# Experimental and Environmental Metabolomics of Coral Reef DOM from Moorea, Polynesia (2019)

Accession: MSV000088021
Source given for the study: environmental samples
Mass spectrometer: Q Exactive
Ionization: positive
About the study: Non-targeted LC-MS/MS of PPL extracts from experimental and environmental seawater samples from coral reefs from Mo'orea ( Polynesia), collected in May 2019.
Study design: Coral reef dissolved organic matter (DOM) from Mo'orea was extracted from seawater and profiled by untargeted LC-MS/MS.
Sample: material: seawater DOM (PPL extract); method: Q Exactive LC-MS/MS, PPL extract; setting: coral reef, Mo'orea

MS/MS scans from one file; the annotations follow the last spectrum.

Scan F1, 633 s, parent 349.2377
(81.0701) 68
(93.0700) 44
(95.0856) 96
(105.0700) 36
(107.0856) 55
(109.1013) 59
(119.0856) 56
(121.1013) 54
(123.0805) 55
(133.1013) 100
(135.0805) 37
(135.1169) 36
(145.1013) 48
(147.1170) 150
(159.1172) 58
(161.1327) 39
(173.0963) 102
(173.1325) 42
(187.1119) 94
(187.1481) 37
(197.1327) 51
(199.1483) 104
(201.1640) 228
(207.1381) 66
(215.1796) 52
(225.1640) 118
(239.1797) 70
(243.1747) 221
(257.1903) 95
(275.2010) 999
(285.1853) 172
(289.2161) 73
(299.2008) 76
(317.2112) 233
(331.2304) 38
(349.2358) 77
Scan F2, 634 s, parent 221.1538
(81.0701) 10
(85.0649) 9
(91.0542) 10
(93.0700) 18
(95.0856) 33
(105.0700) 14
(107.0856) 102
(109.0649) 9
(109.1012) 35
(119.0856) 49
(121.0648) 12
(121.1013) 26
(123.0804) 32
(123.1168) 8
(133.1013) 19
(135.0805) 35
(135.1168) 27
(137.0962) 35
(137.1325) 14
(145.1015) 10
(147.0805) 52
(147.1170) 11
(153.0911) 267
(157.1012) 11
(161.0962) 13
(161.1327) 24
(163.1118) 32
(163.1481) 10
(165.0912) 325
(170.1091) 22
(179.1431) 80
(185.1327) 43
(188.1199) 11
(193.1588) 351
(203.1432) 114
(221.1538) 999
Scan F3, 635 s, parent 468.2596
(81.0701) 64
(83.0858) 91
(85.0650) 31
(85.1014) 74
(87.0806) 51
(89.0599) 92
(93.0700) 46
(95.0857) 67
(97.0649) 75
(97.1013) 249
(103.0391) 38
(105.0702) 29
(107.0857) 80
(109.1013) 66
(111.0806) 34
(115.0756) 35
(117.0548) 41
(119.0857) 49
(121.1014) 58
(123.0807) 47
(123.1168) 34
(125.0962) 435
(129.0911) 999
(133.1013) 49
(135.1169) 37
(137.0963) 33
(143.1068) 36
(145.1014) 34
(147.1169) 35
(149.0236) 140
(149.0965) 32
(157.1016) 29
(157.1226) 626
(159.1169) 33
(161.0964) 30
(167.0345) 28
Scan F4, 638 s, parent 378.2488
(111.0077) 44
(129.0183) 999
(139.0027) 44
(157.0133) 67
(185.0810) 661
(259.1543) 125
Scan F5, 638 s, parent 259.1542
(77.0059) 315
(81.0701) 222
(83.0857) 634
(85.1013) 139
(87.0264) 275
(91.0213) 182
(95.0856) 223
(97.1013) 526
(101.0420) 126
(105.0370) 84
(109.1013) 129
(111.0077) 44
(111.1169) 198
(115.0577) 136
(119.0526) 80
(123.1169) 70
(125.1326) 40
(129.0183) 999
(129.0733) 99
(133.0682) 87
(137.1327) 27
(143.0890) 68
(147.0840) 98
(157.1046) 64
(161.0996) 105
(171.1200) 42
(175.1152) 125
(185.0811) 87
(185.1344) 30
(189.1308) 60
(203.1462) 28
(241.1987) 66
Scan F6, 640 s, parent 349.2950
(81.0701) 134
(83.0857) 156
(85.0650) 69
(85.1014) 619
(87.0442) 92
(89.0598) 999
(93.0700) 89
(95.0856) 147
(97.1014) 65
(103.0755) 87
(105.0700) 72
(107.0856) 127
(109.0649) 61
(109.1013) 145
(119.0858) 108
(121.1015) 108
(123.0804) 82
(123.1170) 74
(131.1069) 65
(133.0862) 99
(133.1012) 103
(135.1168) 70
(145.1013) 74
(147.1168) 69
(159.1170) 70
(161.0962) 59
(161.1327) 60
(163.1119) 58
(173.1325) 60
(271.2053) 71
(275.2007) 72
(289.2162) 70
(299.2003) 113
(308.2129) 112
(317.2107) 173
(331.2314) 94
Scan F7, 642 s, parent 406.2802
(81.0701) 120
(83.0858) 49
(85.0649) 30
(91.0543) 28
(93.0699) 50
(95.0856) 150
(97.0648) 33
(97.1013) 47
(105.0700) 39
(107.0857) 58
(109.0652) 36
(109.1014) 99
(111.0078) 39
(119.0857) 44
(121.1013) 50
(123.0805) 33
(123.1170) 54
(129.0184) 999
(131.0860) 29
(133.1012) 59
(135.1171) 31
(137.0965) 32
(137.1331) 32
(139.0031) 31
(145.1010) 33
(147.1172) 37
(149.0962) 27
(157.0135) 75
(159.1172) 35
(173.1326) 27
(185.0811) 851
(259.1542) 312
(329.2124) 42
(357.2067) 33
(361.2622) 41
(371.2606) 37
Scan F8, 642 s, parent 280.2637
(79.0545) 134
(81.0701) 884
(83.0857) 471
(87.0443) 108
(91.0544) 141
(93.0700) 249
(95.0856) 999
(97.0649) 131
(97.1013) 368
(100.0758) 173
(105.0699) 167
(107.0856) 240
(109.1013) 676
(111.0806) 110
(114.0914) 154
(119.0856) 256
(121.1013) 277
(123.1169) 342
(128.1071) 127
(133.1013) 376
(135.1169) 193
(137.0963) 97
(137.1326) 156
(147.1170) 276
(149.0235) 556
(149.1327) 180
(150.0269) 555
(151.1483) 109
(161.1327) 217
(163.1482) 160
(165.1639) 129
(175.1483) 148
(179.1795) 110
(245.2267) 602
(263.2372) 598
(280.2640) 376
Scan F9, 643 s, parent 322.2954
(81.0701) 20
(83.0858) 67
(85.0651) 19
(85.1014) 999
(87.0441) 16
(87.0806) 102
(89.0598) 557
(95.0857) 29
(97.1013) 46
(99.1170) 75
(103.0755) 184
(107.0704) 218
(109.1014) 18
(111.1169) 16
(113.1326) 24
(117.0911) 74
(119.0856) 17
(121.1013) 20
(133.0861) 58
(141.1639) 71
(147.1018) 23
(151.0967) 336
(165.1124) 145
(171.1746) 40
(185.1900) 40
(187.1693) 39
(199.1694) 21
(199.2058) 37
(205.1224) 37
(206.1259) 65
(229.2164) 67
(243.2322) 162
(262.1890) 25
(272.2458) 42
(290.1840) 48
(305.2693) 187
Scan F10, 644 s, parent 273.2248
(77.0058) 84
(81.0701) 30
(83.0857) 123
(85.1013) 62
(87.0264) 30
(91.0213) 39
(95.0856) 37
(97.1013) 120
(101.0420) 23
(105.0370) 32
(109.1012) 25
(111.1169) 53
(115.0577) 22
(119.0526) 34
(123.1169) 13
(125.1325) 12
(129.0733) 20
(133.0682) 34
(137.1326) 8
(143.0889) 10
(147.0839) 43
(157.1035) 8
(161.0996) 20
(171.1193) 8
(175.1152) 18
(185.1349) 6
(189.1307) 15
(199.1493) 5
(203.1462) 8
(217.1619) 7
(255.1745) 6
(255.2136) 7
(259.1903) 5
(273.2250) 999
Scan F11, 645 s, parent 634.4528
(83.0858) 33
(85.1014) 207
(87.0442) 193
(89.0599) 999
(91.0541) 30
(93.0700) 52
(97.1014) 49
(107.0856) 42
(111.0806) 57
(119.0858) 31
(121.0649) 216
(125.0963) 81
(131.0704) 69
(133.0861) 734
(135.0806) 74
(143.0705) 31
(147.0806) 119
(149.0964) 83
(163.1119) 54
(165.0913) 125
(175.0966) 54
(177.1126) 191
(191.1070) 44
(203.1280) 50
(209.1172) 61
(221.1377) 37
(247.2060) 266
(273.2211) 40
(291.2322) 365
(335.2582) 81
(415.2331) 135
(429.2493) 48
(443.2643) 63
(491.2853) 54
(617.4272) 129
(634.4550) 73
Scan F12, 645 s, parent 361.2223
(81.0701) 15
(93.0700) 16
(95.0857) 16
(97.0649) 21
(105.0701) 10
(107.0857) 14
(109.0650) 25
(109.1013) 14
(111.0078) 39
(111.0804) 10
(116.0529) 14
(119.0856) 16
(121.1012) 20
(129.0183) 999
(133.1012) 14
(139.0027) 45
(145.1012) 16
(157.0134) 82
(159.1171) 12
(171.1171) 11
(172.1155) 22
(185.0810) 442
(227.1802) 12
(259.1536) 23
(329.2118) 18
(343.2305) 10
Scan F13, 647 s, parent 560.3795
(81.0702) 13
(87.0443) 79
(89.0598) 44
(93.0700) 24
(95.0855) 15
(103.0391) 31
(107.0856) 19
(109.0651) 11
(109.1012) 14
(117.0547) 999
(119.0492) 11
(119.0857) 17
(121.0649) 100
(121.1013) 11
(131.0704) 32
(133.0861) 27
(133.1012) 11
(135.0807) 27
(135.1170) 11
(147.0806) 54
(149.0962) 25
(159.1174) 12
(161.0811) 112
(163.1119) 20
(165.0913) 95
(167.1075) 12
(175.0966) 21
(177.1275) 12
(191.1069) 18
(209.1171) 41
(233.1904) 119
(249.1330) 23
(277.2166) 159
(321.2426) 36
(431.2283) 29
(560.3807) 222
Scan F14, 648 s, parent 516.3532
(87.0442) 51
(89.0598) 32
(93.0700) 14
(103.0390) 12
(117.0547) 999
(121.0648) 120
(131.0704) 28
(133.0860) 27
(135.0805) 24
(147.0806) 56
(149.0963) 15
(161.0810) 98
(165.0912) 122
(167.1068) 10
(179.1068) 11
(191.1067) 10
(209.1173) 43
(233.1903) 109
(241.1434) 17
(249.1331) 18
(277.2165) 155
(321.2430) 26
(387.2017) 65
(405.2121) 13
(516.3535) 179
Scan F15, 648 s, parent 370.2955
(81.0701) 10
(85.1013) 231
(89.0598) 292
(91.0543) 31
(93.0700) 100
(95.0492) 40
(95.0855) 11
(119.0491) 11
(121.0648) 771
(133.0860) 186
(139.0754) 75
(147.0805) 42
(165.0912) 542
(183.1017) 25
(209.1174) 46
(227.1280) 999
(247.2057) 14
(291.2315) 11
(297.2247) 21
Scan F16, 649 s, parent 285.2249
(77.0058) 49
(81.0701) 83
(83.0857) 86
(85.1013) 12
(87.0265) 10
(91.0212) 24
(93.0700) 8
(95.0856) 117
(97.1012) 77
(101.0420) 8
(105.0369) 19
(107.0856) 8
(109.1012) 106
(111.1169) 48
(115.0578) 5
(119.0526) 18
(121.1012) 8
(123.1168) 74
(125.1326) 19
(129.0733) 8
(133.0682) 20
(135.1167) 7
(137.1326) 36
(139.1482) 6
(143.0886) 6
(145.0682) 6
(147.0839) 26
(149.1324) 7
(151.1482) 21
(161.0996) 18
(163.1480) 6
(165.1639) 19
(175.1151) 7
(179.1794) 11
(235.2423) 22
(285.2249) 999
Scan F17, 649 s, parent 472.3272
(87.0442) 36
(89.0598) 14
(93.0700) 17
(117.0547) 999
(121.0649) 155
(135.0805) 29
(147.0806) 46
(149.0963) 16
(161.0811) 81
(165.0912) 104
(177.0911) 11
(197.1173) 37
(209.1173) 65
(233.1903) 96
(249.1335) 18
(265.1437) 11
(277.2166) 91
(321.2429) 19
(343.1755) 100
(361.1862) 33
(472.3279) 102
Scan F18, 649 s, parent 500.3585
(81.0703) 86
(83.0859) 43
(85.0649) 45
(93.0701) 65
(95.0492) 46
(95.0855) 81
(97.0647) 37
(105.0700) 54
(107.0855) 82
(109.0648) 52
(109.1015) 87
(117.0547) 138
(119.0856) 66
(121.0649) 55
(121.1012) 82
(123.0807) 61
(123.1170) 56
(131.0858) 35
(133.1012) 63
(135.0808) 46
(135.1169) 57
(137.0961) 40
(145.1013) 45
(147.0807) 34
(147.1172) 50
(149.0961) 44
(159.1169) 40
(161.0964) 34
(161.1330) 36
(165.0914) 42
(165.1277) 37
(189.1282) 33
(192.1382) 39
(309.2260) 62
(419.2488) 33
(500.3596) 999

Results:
F1 (349.2377): Composition C21H33O4+; not identified further.
Assigned peaks: 81.0701: C6H9+; 93.0700: C7H9+; 95.0856: C7H11+; 107.0856: C8H11+; 109.1013: C8H13+; 119.0856: C9H11+; 121.1013: C9H13+; 123.0805: C8H11O+; 133.1013: C10H13+; 145.1013: C11H13+; 147.1170: C11H15+; 159.1172: C12H15+ (C9H18O4 lost); 173.0963: C12H13O+ (C9H20O3 lost); 173.1325: C13H17+ (C8H16O4 lost); 187.1119: C13H15O+ (C8H18O3 lost); 199.1483: C15H19+ (C6H14O4 lost); 201.1640: C15H21+ (C6H12O4 lost); 207.1381: C13H19O2+ (C8H14O2 lost); 215.1796: C16H23+ (C5H10O4 lost); 239.1797: C18H23+ (C3H10O4 lost); 243.1747: C17H23O+ (C4H10O3 lost); 257.1903: C18H25O+ (C3H8O3 lost); 275.2010: C18H27O2+ (C3H6O2 lost); 285.1853: C19H25O2+ (C2H8O2 lost); 289.2161: C19H29O2+ (C2H4O2 lost); 299.2008: C20H27O2+ (CH6O2 lost); 317.2112: C20H29O3+ (CH4O lost); 349.2358: C21H33O4+ precursor
F2 (221.1538): Composition C14H21O2+; not identified further.
Assigned peaks: 93.0700: C7H9+ (C7H12O2 lost); 95.0856: C7H11+ (C7H10O2 lost); 107.0856: C8H11+ (C6H10O2 lost); 109.1012: C8H13+ (C6H8O2 lost); 119.0856: C9H11+ (C5H10O2 lost); 121.1013: C9H13+ (C5H8O2 lost); 123.0804: C8H11O+ (C6H10O lost); 133.1013: C10H13+ (C4H8O2 lost); 135.0805: C9H11O+ (C5H10O lost); 135.1168: C10H15+ (C4H6O2 lost); 137.0962: C9H13O+ (C5H8O lost); 137.1325: C10H17+ (C4H4O2 lost); 147.0805: C10H11O+ (C4H10O lost); 153.0911: C9H13O2+ (C5H8 lost); 161.1327: C12H17+ (C2H4O2 lost); 163.1118: C11H15O+ (C3H6O lost); 165.0912: C10H13O2+ (C4H8 lost); 179.1431: C12H19O+ (C2H2O lost); 185.1327: C14H17+ (2 H2O lost); 193.1588: C13H21O+ (CO lost); 203.1432: C14H19O+ (H2O lost); 221.1538: C14H21O2+ precursor
F3 (468.2596): C24H38NO8+; most likely C24H34O8 as [M+NH4]+. No structure assigned.
Assigned peaks: 81.0701: C6H9+; 83.0858: C6H11+; 85.1014: C6H13+; 87.0806: C5H11O+; 89.0599: C4H9O2+; 93.0700: C7H9+; 95.0857: C7H11+; 97.0649: C6H9O+; 97.1013: C7H13+; 107.0857: C8H11+; 109.1013: C8H13+; 117.0548: C5H9O3+; 119.0857: C9H11+; 121.1014: C9H13+; 123.0807: C8H11O+; 125.0962: C8H13O+; 129.0911: C7H13O2+; 133.1013: C10H13+; 149.0236: C8H5O3+; 157.1226: C9H17O2+
F4 (378.2488): Level 2: Tributyl citrate | C18H32O7 | [M+NH4]+ | CCCCOC(=O)CC(O)(CC(=O)OCCCC)C(=O)OCCCC. Compound class: Organic acids and derivatives / Carboxylic acids and derivatives.
Assigned peaks: 111.0077: C5H3O3+; 129.0183: C5H5O4+; 157.0133: C6H5O5+; 185.0810: C9H13O4+ (C9H23NO3 lost); 259.1543: C13H23O5+ (C5H13NO2 lost)
F5 (259.1542): C13H23O5+; most likely C13H22O5 as [M+H]+. No structure assigned.
Assigned peaks: 81.0701: C6H9+ (C7H14O5 lost); 83.0857: C6H11+ (C7H12O5 lost); 85.1013: C6H13+ (C7H10O5 lost); 95.0856: C7H11+ (C6H12O5 lost); 97.1013: C7H13+ (C6H10O5 lost); 109.1013: C8H13+ (C5H10O5 lost); 111.0077: C5H3O3+ (C8H20O2 lost); 111.1169: C8H15+ (C5H8O5 lost); 123.1169: C9H15+ (C4H8O5 lost); 129.0183: C5H5O4+ (C8H18O lost); 185.0811: C9H13O4+ (C4H10O lost)
F6 (349.2950): C19H41O5+; most likely C19H40O5 as [M+H]+. No structure assigned. Class: Organooxygen compounds.
Assigned peaks: 81.0701: C6H9+; 83.0857: C6H11+; 85.0650: C5H9O+; 85.1014: C6H13+; 87.0442: C4H7O2+; 93.0700: C7H9+; 95.0856: C7H11+; 97.1014: C7H13+; 103.0755: C5H11O2+; 105.0700: C8H9+; 107.0856: C8H11+; 109.0649: C7H9O+; 109.1013: C8H13+; 119.0858: C9H11+; 121.1015: C9H13+; 123.0804: C8H11O+; 123.1170: C9H15+; 131.1069: C7H15O2+; 133.1012: C10H13+; 135.1168: C10H15+; 145.1013: C11H13+; 147.1168: C11H15+; 159.1170: C12H15+ (C7H26O5 lost); 161.1327: C12H17+ (C7H24O5 lost); 163.1119: C11H15O+ (C8H26O4 lost); 173.1325: C13H17+ (C6H24O5 lost)
Ranked candidates for C19H40O5 [M+H]+: 2-[2-[2-(2-undecoxyethoxy)ethoxy]ethoxy]ethanol, CCCCCCCCCCCOCCOCCOCCOCCO (0.11); not listed (0.89)
F7 (406.2802): C20H40NO7+; most likely C20H36O7 as [M+NH4]+. No structure assigned. Class: Carboxylic acids and derivatives.
Assigned peaks: 81.0701: C6H9+; 83.0858: C6H11+; 93.0699: C7H9+; 95.0856: C7H11+; 97.1013: C7H13+; 107.0857: C8H11+; 109.1014: C8H13+; 119.0857: C9H11+; 121.1013: C9H13+; 123.1170: C9H15+; 129.0184: C5H5O4+; 133.1012: C10H13+; 157.0135: C6H5O5+; 185.0811: C9H13O4+; 259.1542: C13H23O5+ (C7H17NO2 lost)
Ranked candidates for C20H36O7 [M+NH4]+: CCCCCCOC(=O)C(O)(CC(=O)OCCCC)CC(=O)OCCCC (0.28); CCCCCCOC(=O)CC(O)(CC(=O)OCCCC)C(=O)OCCCC (in silico) (0.15); tributyl 2-ethoxypropane-1,2,3-tricarboxylate, CCCCOC(=O)CC(CC(=O)OCCCC)(OCC)C(=O)OCCCC (0.04); not listed (0.53)
F8 (280.2637): Composition C18H34NO+; not identified further.
Assigned peaks: 79.0545: C6H7+; 81.0701: C6H9+ (C12H25NO lost); 83.0857: C6H11+ (C12H23NO lost); 91.0544: C7H7+ (C11H27NO lost); 93.0700: C7H9+ (C11H25NO lost); 95.0856: C7H11+ (C11H23NO lost); 97.0649: C6H9O+ (C12H25N lost); 97.1013: C7H13+ (C11H21NO lost); 100.0758: C5H10NO+ (C13H24 lost); 105.0699: C8H9+ (C10H25NO lost); 107.0856: C8H11+ (C10H23NO lost); 109.1013: C8H13+ (C10H21NO lost); 111.0806: C7H11O+ (C11H23N lost); 114.0914: C6H12NO+ (C12H22 lost); 119.0856: C9H11+ (C9H23NO lost); 121.1013: C9H13+ (C9H21NO lost); 123.1169: C9H15+ (C9H19NO lost); 128.1071: C7H14NO+ (C11H20 lost); 133.1013: C10H13+ (C8H21NO lost); 135.1169: C10H15+ (C8H19NO lost); 137.0963: C9H13O+ (C9H21N lost); 137.1326: C10H17+ (C8H17NO lost); 147.1170: C11H15+ (C7H19NO lost); 149.1327: C11H17+ (C7H17NO lost); 151.1483: C11H19+ (C7H15NO lost); 163.1482: C12H19+ (C6H15NO lost); 165.1639: C12H21+ (C6H13NO lost); 179.1795: C13H23+ (C5H11NO lost); 245.2267: C18H29+ (H2O + NH3 lost); 263.2372: C18H31O+ (NH3 lost); 280.2640: C18H34NO+ precursor
F9 (322.2954): C17H40NO4+; most likely C17H36O4 as [M+NH4]+. No structure assigned.
Assigned peaks: 83.0858: C6H11+; 85.1014: C6H13+; 87.0806: C5H11O+; 97.1013: C7H13+; 99.1170: C7H15+; 103.0755: C5H11O2+; 107.0704: C4H11O3+; 117.0911: C6H13O2+; 141.1639: C10H21+ (C7H19NO4 lost); 151.0967: C6H15O4+ (C11H25N lost); 165.1124: C7H17O4+ (C10H23N lost); 171.1746: C11H23O+ (C6H17NO3 lost); 229.2164: C14H29O2+ (C3H11NO2 lost); 243.2322: C15H31O2+ (C2H9NO2 lost); 305.2693: C17H37O4+ (NH3 lost)
Ranked candidates for C17H36O4 [M+NH4]+: 2-[2-(2-undecoxyethoxy)ethoxy]ethanol, CCCCCCCCCCCOCCOCCOCCO (0.21); not listed (0.79)
F10 (273.2248): C16H33OS+; most likely C16H32OS as [M+H]+. No structure assigned.
Assigned peaks: 77.0058: C2H5OS+ (C14H28 lost); 81.0701: C6H9+ (C10H24OS lost); 83.0857: C6H11+ (C10H22OS lost); 85.1013: C6H13+ (C10H20OS lost); 87.0264: C4H7S+ (C12H26O lost); 91.0213: C3H7OS+ (C13H26 lost); 95.0856: C7H11+ (C9H22OS lost); 97.1013: C7H13+ (C9H20OS lost); 101.0420: C5H9S+ (C11H24O lost); 105.0370: C4H9OS+ (C12H24 lost); 109.1012: C8H13+ (C8H20OS lost); 111.1169: C8H15+ (C8H18OS lost); 115.0577: C6H11S+ (C10H22O lost); 119.0526: C5H11OS+ (C11H22 lost); 123.1169: C9H15+ (C7H18OS lost); 125.1325: C9H17+ (C7H16OS lost); 129.0733: C7H13S+ (C9H20O lost); 133.0682: C6H13OS+ (C10H20 lost); 137.1326: C10H17+ (C6H16OS lost); 143.0889: C8H15S+ (C8H18O lost); 147.0839: C7H15OS+ (C9H18 lost); 161.0996: C8H17OS+ (C8H16 lost); 175.1152: C9H19OS+ (C7H14 lost); 189.1307: C10H21OS+ (C6H12 lost); 203.1462: C11H23OS+ (C5H10 lost); 217.1619: C12H25OS+ (C4H8 lost); 255.2136: C16H31S+ (H2O lost); 273.2250: C16H33OS+ precursor
F11 (634.4528): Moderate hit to Nonoxynol-9, CCCCCCCCCc1ccc(OCCOCCOCCOCCOCCOCCOCCOCCOCCO)cc1; C33H60O10 as [M+NH4]+. The formula is firmer than the structure.
Assigned peaks: 85.1014: C6H13+; 87.0442: C4H7O2+; 89.0599: C4H9O2+; 91.0541: C7H7+; 93.0700: C7H9+; 119.0858: C9H11+; 121.0649: C8H9O+; 131.0704: C6H11O3+; 133.0861: C6H13O3+; 135.0806: C9H11O+; 147.0806: C10H11O+; 149.0964: C10H13O+; 163.1119: C11H15O+; 165.0913: C10H13O2+; 175.0966: C8H15O4+; 177.1126: C8H17O4+; 191.1070: C12H15O2+; 209.1172: C12H17O3+; 221.1377: C10H21O5+; 247.2060: C17H27O+; 273.2211: C19H29O+; 291.2322: C19H31O2+; 335.2582: C21H35O3+; 491.2853: C24H43O10+ (C9H21N lost); 617.4272: C33H61O10+ (NH3 lost); 634.4550: C33H64NO10+ precursor
F12 (361.2223): Level 2: Tributyl citrate | C18H32O7 | [M+H]+ | CCCCOC(=O)CC(O)(CC(=O)OCCCC)C(=O)OCCCC. Belongs to Organic acids and derivatives > Carboxylic acids and derivatives.
Assigned peaks: 111.0078: C5H3O3+; 129.0183: C5H5O4+; 157.0134: C6H5O5+; 185.0810: C9H13O4+ (C9H20O3 lost)
F13 (560.3795): C29H54NO9+; most likely C29H50O9 as [M+NH4]+. No structure assigned.
Assigned peaks: 87.0443: C4H7O2+; 89.0598: C4H9O2+; 117.0547: C5H9O3+; 121.0649: C8H9O+; 147.0806: C10H11O+; 161.0811: C7H13O4+; 165.0913: C10H13O2+; 209.1171: C12H17O3+; 233.1904: C16H25O+; 277.2166: C18H29O2+; 560.3807: C29H54NO9+ precursor
Ranked candidates for C29H50O9 [M+NH4]+: COC(=O)COCCOCCOCCOCCOCCOCCOc1ccc(C(C)(C)CC(C)(C)C)cc1 (in silico) (0.22); CCCCCCCCc1ccc(OCCOCCOCCOCCOCCOCCOCC(=O)OC)cc1 (0.04); not listed (0.74)
F14 (516.3532): C27H50NO8+; most likely C27H46O8 as [M+NH4]+. No structure assigned. Class: Benzene and substituted derivatives.
Assigned peaks: 87.0442: C4H7O2+; 117.0547: C5H9O3+; 121.0648: C8H9O+; 147.0806: C10H11O+; 161.0810: C7H13O4+; 165.0912: C10H13O2+; 209.1173: C12H17O3+; 233.1903: C16H25O+; 277.2165: C18H29O2+; 387.2017: C19H31O8+ (C8H19N lost); 516.3535: C27H50NO8+ precursor
Ranked candidates for C27H46O8 [M+NH4]+: COC(=O)COCCOCCOCCOCCOCCOc1ccc(C(C)(C)CC(C)(C)C)cc1 (in silico) (0.23); not listed (0.77)
F15 (370.2955): C21H40NO4+; most likely C21H36O4 as [M+NH4]+. No structure assigned. Class: Phenol ethers.
Assigned peaks: 85.1013: C6H13+; 93.0700: C7H9+; 95.0492: C6H7O+; 121.0648: C8H9O+; 139.0754: C8H11O2+; 147.0805: C10H11O+; 165.0912: C10H13O2+; 227.1280: C12H19O4+ (C9H21N lost)
Ranked candidates for C21H36O4 [M+NH4]+: CCCCCCC(C)(C)c1ccc(OCCOCCOCCO)cc1 (0.29); not listed (0.71)
F16 (285.2249): C17H33OS+; most likely C17H32OS as [M+H]+. No structure assigned.
Assigned peaks: 77.0058: C2H5OS+; 81.0701: C6H9+; 83.0857: C6H11+; 85.1013: C6H13+; 87.0265: C4H7S+ (C13H26O lost); 91.0212: C3H7OS+ (C14H26 lost); 93.0700: C7H9+ (C10H24OS lost); 95.0856: C7H11+ (C10H22OS lost); 97.1012: C7H13+ (C10H20OS lost); 101.0420: C5H9S+ (C12H24O lost); 105.0369: C4H9OS+ (C13H24 lost); 107.0856: C8H11+ (C9H22OS lost); 109.1012: C8H13+ (C9H20OS lost); 111.1169: C8H15+ (C9H18OS lost); 115.0578: C6H11S+ (C11H22O lost); 119.0526: C5H11OS+ (C12H22 lost); 121.1012: C9H13+ (C8H20OS lost); 123.1168: C9H15+ (C8H18OS lost); 125.1326: C9H17+ (C8H16OS lost); 129.0733: C7H13S+ (C10H20O lost); 133.0682: C6H13OS+ (C11H20 lost); 135.1167: C10H15+ (C7H18OS lost); 137.1326: C10H17+ (C7H16OS lost); 139.1482: C10H19+ (C7H14OS lost); 143.0886: C8H15S+ (C9H18O lost); 145.0682: C7H13OS+ (C10H20 lost); 147.0839: C7H15OS+ (C10H18 lost); 149.1324: C11H17+ (C6H16OS lost); 151.1482: C11H19+ (C6H14OS lost); 161.0996: C8H17OS+ (C9H16 lost); 163.1480: C12H19+ (C5H14OS lost); 165.1639: C12H21+ (C5H12OS lost); 175.1151: C9H19OS+ (C8H14 lost); 179.1794: C13H23+ (C4H10OS lost); 235.2423: C17H31+ (H2OS lost); 285.2249: C17H33OS+ precursor
F17 (472.3272): C25H46NO7+; most likely C25H42O7 as [M+NH4]+. No structure assigned.
Assigned peaks: 117.0547: C5H9O3+; 121.0649: C8H9O+; 147.0806: C10H11O+; 161.0811: C7H13O4+; 165.0912: C10H13O2+; 209.1173: C12H17O3+; 233.1903: C16H25O+; 277.2166: C18H29O2+ (C7H17NO5 lost); 343.1755: C17H27O7+ (C8H19N lost); 472.3279: C25H46NO7+ precursor
Ranked candidates for C25H42O7 [M+NH4]+: COC(=O)COCCOCCOCCOCCOc1ccc(C(C)(C)CC(C)(C)C)cc1 (in silico) (0.21); CCCCCCCCc1ccc(OCCOCCOCCOCCOCC(=O)OC)cc1 (0.04); not listed (0.75)
F18 (500.3585): Composition C27H50NO7+; not identified further.
Assigned peaks: 81.0703: C6H9+; 83.0859: C6H11+; 85.0649: C5H9O+; 93.0701: C7H9+; 95.0492: C6H7O+; 95.0855: C7H11+; 97.0647: C6H9O+; 105.0700: C8H9+; 107.0855: C8H11+; 109.0648: C7H9O+; 109.1015: C8H13+; 117.0547: C5H9O3+; 119.0856: C9H11+; 121.0649: C8H9O+; 121.1012: C9H13+; 123.0807: C8H11O+; 123.1170: C9H15+; 131.0858: C10H11+; 133.1012: C10H13+; 135.0808: C9H11O+; 135.1169: C10H15+; 137.0961: C9H13O+; 145.1013: C11H13+; 147.0807: C10H11O+; 147.1172: C11H15+; 149.0961: C10H13O+; 159.1169: C12H15+; 161.0964: C11H13O+; 161.1330: C12H17+; 165.0914: C10H13O2+; 165.1277: C11H17O+; 189.1282: C13H17O+; 192.1382: C12H18NO+; 500.3596: C27H50NO7+ precursor
